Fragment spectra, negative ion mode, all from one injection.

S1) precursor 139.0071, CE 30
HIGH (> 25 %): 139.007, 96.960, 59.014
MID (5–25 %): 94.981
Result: Peaks explained: 96.960 HO4S-, 94.981 CH3O3S-, 59.014 C2H3O2-. The ion is C3H7O4S-. Retention 0.7 min.

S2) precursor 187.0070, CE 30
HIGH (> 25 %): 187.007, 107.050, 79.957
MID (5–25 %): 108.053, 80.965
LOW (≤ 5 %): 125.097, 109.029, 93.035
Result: Main product ions: 107.050 C7H7O-, 93.035 C6H5O-, 80.965 HO3S-. The ion is C7H7O4S-. Retention 0.7 min.

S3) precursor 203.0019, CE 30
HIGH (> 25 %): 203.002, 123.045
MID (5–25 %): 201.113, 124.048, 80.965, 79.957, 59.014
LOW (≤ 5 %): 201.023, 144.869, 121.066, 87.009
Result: Main product ions: 123.045 C7H7O2-, 59.014 C2H3O2-. The ion is C7H7O5S-. Likely class: Organic sulfuric acids and derivatives. Retention 0.8 min.

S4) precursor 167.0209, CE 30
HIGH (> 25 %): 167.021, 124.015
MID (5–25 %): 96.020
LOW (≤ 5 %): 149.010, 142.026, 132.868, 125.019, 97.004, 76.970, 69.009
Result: Assigned ions: 124.015 C4H2N3O2-, 97.004 C3HN2O2-, 96.020 C3H2N3O-, 69.009 C2HN2O-. [M-H]-, C5H4N4O3, O=c1[nH]c(=O)c2[nH]c(=O)[nH]c2[nH]1, Uric acid [level 2] A positional isomer or stereoisomer could give the same spectrum. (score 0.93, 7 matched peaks). Retention 0.8 min.

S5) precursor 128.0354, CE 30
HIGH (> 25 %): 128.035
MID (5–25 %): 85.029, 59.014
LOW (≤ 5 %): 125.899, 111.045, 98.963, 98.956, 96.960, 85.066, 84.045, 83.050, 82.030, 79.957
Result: Fragment formulas: 85.029 C4H5O2-, 84.045 C4H6NO-, 82.030 C4H4NO-, 59.014 C2H3O2-. The ion is C5H6NO3-. Retention 0.8 min.

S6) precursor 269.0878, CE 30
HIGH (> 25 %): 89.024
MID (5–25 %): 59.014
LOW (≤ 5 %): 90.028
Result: Main product ions: 89.024 C3H5O3-, 59.014 C2H3O2-. The ion is C9H17O9-. Retention 0.9 min.

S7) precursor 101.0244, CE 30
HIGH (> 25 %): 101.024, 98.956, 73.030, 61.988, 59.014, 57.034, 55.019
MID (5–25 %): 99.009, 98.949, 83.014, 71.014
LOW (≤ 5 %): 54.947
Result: Assigned ions: 73.030 C3H5O2-, 59.014 C2H3O2-, 57.034 C3H5O-, 55.019 C3H3O-. The ion is C4H5O3-. Retention 1.0 min.

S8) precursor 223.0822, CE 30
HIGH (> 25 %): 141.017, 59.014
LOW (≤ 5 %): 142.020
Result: The ion is C8H15O7-. Retention 1.0 min.
Ranked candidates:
Rhamnose, CC1OC(O)C(O)C(O)C1O as [M+CH3COO]-, p=0.16
Mannitol 1-acetate, CC(=O)OCC(O)C(O)C(O)C(O)CO as [M-H]-, p=0.04
1,5-anhydro-glucitol, OCC1OCC(O)C(O)C1O as [M+CH3COO]-, p=0.03
not listed, p=0.77

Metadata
Organism: Homo sapiens
Instrument: Thermo Q Exactive Orbitrap
Clinical group: treatment-resistant depression
Material: blood serum
This injection: treatment: D; chromatography: Reversed phase; ACQUITY UPLC BEH C18 (50 x 2.1 mm, 1.7 µm)
Data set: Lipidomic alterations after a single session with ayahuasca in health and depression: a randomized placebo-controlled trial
